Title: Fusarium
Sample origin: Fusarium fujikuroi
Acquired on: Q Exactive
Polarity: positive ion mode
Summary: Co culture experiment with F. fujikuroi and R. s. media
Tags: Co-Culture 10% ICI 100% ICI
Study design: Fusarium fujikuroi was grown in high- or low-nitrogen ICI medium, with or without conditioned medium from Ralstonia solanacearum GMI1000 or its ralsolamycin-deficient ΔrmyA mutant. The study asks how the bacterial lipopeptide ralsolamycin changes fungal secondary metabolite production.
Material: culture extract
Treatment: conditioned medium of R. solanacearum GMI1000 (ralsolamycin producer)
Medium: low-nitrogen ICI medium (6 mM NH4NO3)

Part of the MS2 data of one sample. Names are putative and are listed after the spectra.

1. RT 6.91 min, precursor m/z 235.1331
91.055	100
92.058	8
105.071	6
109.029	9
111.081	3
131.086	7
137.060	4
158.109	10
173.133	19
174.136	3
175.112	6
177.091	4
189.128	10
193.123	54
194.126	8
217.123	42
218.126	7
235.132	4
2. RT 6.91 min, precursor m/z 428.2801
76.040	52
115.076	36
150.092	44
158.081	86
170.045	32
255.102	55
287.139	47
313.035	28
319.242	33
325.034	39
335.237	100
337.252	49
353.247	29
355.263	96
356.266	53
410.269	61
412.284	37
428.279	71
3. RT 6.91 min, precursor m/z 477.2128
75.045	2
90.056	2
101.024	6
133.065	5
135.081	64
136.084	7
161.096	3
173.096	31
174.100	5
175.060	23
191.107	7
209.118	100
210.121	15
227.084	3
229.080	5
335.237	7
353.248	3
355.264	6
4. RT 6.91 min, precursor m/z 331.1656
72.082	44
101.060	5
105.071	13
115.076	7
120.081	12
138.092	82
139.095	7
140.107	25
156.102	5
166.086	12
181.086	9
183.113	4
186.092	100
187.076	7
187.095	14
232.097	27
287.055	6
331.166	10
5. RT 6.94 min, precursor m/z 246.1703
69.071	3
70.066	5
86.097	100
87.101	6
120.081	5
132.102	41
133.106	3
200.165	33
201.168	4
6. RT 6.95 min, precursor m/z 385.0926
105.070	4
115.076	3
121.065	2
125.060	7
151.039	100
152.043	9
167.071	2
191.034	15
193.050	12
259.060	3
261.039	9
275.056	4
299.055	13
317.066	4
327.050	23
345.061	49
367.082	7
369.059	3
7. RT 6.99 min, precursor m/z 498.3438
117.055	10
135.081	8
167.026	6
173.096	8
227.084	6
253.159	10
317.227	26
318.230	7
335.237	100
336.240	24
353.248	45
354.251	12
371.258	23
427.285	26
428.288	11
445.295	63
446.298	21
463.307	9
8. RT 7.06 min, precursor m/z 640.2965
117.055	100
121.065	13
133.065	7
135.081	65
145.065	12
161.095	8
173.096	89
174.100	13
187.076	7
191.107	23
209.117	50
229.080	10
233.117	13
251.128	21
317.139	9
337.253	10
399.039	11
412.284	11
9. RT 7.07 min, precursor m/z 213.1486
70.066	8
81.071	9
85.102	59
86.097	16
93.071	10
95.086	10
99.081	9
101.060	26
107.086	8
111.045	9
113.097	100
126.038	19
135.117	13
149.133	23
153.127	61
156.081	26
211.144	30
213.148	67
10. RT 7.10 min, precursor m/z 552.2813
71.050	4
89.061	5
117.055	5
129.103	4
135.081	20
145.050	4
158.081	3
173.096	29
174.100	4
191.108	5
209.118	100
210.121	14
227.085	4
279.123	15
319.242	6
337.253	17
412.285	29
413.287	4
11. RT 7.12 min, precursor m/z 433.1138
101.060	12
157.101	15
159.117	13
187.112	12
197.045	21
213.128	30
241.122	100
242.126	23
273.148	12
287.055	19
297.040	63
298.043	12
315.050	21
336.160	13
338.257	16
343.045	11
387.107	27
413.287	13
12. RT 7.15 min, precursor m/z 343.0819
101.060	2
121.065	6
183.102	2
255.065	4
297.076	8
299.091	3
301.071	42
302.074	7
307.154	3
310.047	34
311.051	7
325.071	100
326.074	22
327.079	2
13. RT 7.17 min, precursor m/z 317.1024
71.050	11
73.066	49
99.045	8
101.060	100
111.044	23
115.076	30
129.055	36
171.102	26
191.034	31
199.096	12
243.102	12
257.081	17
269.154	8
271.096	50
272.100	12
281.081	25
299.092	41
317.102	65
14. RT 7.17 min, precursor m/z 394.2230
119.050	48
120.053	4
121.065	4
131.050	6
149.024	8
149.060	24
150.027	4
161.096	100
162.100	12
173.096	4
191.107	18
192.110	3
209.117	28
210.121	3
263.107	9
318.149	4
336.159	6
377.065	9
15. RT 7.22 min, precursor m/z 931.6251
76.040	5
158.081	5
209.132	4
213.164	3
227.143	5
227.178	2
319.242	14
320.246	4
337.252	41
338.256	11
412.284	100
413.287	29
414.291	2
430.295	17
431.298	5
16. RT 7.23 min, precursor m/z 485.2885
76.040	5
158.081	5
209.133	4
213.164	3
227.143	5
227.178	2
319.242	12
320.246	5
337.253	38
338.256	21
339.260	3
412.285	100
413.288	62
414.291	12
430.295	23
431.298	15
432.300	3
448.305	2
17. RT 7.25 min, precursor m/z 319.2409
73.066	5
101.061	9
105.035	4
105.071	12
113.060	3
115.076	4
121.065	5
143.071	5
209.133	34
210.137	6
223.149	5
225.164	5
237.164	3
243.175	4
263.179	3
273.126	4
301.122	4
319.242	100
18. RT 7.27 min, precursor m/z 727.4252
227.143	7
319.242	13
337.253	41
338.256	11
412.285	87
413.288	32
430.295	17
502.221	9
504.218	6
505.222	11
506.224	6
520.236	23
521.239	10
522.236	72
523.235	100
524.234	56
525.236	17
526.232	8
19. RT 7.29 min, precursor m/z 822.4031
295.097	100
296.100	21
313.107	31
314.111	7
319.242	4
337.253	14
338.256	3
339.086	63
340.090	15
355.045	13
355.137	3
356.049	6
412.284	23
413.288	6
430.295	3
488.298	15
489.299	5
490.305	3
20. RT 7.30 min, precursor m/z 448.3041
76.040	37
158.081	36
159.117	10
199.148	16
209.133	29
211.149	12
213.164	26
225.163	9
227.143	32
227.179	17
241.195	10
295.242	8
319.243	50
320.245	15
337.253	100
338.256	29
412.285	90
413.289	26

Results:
1 (235.1331): Composition C14H19O3+; not identified further.
Peak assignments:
- 91.055 C7H7+
- 105.071 C8H9+
- 109.029 C6H5O2+
- 131.086 C10H11+
- 137.060 C8H9O2+ (loss of C6H10O)
- 158.109 C12H14+•
- 173.133 C13H17+ (loss of CH2O3)
- 175.112 C12H15O+ (loss of C2H4O2)
- 177.091 C11H13O2+ (loss of C3H6O)
- 189.128 C13H17O+ (loss of CH2O2)
- 193.123 C12H17O2+ (loss of C2H2O)
- 217.123 C14H17O2+ (loss of H2O)
- 235.132 precursor
2 (428.2801): Ion formula probably C26H38NO4+.
Peak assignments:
- 76.040 C2H6NO2+
- 115.076 C6H11O2+
- 150.092 C9H12NO+
- 158.081 C7H12NO3+
- 170.045 C7H8NO4+
- 255.102 C16H15O3+
- 319.242 C24H31+
- 335.237 C24H31O+ (loss of C2H7NO3)
- 337.252 C24H33O+ (loss of C2H5NO3)
- 353.247 C24H33O2+ (loss of C2H5NO2)
- 355.263 C24H35O2+ (loss of C2H3NO2)
- 410.269 C26H36NO3+ (loss of H2O)
- 428.279 precursor
3 (477.2128): Ion C25H33O9+, likely [M+H]+ of C25H32O9; structure open.
Peak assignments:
- 101.024 C4H5O3+
- 133.065 C9H9O+
- 135.081 C9H11O+
- 173.096 C12H13O+
- 175.060 C7H11O5+
- 191.107 C12H15O2+
- 209.118 C12H17O3+
Chance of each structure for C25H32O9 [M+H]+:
- CC(C)(c1ccc(OCC(O)CO)cc1)c1ccc(OCC(O)COC(=O)CCC(=O)O)cc1 (in silico) 16%
- none of these 84%
4 (331.1656): Composition C18H23N2O4+; not identified further.
Peak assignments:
- 72.082 C4H10N+
- 101.060 C5H9O2+
- 105.071 C8H9+
- 115.076 C6H11O2+
- 120.081 C8H10N+
- 138.092 C8H12NO+
- 140.107 C8H14NO+
- 156.102 C8H14NO2+
- 166.086 C9H12NO2+
- 181.086 C10H13O3+
- 183.113 C9H15N2O2+
- 186.092 C12H12NO+
- 187.076 C12H11O2+
- 232.097 C13H14NO3+ (loss of C5H9NO)
- 331.166 precursor
5 (246.1703): Composition C12H24NO4+; not identified further.
Peak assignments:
- 70.066 C4H8N+
- 86.097 C5H12N+
- 120.081 C8H10N+
- 132.102 C6H14NO2+
- 200.165 C11H22NO2+ (loss of CH2O2)
6 (385.0926): Ion C20H17O8+, likely [M+H]+ of C20H16O8; structure open.
Peak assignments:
- 125.060 C7H9O2+
- 151.039 C8H7O3+
- 191.034 C10H7O4+
- 193.050 C10H9O4+
- 261.039 C13H9O6+
- 299.055 C16H11O6+ (loss of C4H6O2)
- 317.066 C16H13O7+ (loss of C4H4O)
- 327.050 C17H11O7+ (loss of C3H6O)
- 345.061 C17H13O8+ (loss of C3H4)
- 367.082 C20H15O7+ (loss of H2O)
Chance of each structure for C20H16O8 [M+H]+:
- SEK 15, Cc1cc(O)cc(O)c1C(=O)c1c(O)cc(O)cc1Cc1cc(O)cc(=O)o1 18%
- none of these 82%
7 (498.3438): Ion C27H48NO7+, likely [M+NH4]+ of C27H44O7; structure open.
Peak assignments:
- 117.055 C5H9O3+
- 135.081 C9H11O+
- 173.096 C12H13O+
- 253.159 C18H21O+
- 335.237 C24H31O+
- 353.248 C24H33O2+
- 371.258 C24H35O3+
- 427.285 C27H39O4+ (loss of H9NO3)
- 445.295 C27H41O5+ (loss of 2 H2O + NH3)
- 463.307 C27H43O6+ (loss of H2O + NH3)
Chance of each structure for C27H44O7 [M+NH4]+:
- CC(CCC(=O)OCC(O)CO)C1CCC2C3C(=O)CC4CC(O)CCC4(C)C3CC(O)C12C (in silico) 20%
- none of these 80%
8 (640.2965): Ion C31H46NO13+, likely [M+NH4]+ of C31H42O13; structure open. Estimated probability 0.96.
Peak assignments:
- 117.055 C5H9O3+
- 121.065 C8H9O+
- 133.065 C9H9O+
- 135.081 C9H11O+
- 145.065 C10H9O+
- 173.096 C12H13O+
- 187.076 C12H11O2+
- 191.107 C12H15O2+
- 209.117 C12H17O3+
- 233.117 C14H17O3+
- 251.128 C14H19O4+
- 317.139 C18H21O5+
- 337.253 C24H33O+
9 (213.1486): Formula only (level 4): ion C12H21O3+; adduct uncertain.
Peak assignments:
- 81.071 C6H9+
- 85.102 C6H13+
- 93.071 C7H9+
- 95.086 C7H11+
- 99.081 C6H11O+
- 101.060 C5H9O2+
- 107.086 C8H11+
- 111.045 C6H7O2+
- 113.097 C7H13O+
- 135.117 C10H15+ (loss of C2H6O3)
- 149.133 C11H17+ (loss of CH2O2 + H2O)
- 153.127 C10H17O+ (loss of C2H4O2)
10 (552.2813): No confident match or formula.
11 (433.1138): Level 4: C21H21O10+.
Peak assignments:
- 101.060 C5H9O2+
- 157.101 C12H13+
- 159.117 C12H15+
- 187.112 C13H15O+
- 197.045 C9H9O5+
- 213.128 C15H17O+
- 241.122 C16H17O2+
- 287.055 C15H11O6+
- 297.040 C16H9O6+
- 315.050 C16H11O7+
- 343.045 C17H11O8+ (loss of C4H10O2)
- 387.107 C20H19O8+ (loss of CH2O2)
12 (343.0819): Ion C18H15O7+, likely [M+H]+ of C18H14O7; structure open.
Peak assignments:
- 121.065 C8H9O+
- 297.076 C17H13O5+ (loss of CH2O2)
- 301.071 C16H13O6+ (loss of C2H2O)
- 310.047 C17H10O6+•
- 325.071 C18H13O6+ (loss of H2O)
Chance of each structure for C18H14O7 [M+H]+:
- CC(=O)c1c(O)cc(O)cc1Cc1cc2cc(O)cc(O)c2c(=O)o1 (in silico) 6%
- COc1cc2oc3c(c(=O)c2c(O)c1C)-c1ccc(O)cc1OC3O 5%
- none of these 89%
13 (317.1024): Ion C17H17O6+, likely [M+H]+ of C17H16O6; structure open.
Peak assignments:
- 71.050 C4H7O+
- 73.066 C4H9O+
- 99.045 C5H7O2+
- 101.060 C5H9O2+
- 111.044 C6H7O2+
- 115.076 C6H11O2+
- 129.055 C6H9O3+
- 191.034 C10H7O4+
- 243.102 C15H15O3+ (loss of C2H2O3)
- 257.081 C15H13O4+ (loss of C2H4O2)
- 271.096 C16H15O4+ (loss of CH2O2)
- 281.081 C17H13O4+ (loss of 2 H2O)
- 299.092 C17H15O5+ (loss of H2O)
- 317.102 precursor
14 (394.2230): Ion C21H32NO6+, likely [M+NH4]+ of C21H28O6; structure open.
Peak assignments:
- 119.050 C8H7O+
- 131.050 C9H7O+
- 149.024 C8H5O3+
- 149.060 C9H9O2+
- 161.096 C11H13O+
- 173.096 C12H13O+
- 191.107 C12H15O2+
- 209.117 C12H17O3+
- 263.107 C18H15O2+
Chance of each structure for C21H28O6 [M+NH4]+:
- Bisphenol A bis(2,3-dihydroxypropyl) ether, CC(C)(c1ccc(OCC(O)CO)cc1)c1ccc(OCC(O)CO)cc1 32%
- CC(C)(c1ccccc1OCC(O)CO)c1ccccc1OCC(O)CO 4%
- none of these 64%
15 (931.6251): Composition C52H87N2O12+; not identified further.
Peak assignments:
- 76.040 C2H6NO2+
- 158.081 C7H12NO3+
- 227.143 C16H19O+
- 319.242 C24H31+
- 337.252 C24H33O+
- 412.284 C26H38NO3+
- 430.295 C26H40NO4+
Chance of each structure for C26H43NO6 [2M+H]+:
- glycocholic acid, CC(CCC(=O)NCC(=O)O)C1CCC2C3C(O)CC4CC(O)CCC4(C)C3CC(O)C12C 30%
- none of these 70%
16 (485.2885): Composition C27H42NaO6+; not identified further. Another ion of the same compound would help confirm this. Estimated probability 0.92.
Peak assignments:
- 227.143 C16H19O+
- 319.242 C24H31+
- 412.285 C23H40O6+•
17 (319.2409): Composition C24H31+; not identified further. Possibly formed in the source.
Peak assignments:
- 105.071 C8H9+
- 209.133 C16H17+
- 223.149 C17H19+ (loss of C7H12)
- 225.164 C17H21+ (loss of C7H10)
- 237.164 C18H21+ (loss of C6H10)
- 263.179 C20H23+ (loss of C4H8)
- 319.242 precursor
18 (727.4252): Unknown.
19 (822.4031): No annotation.
20 (448.3041): Putatively glycocholic acid (C26H43NO6, [M+H-H2O]+): OC(=O)CNC(=O)CCC(C)C1CCC2C3C(O)CC4CC(O)CCC4(C)C3CC(O)C12C.
Peak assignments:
- 158.081 C7H12NO3+
- 159.117 C12H15+
- 199.148 C15H19+
- 209.133 C16H17+
- 211.149 C16H19+
- 213.164 C16H21+
- 225.163 C17H21+
- 227.143 C16H19O+
- 241.195 C18H25+
- 295.242 C22H31+
- 319.243 C24H31+
- 337.253 C24H33O+
- 412.285 C26H38NO3+ (loss of 2 H2O)
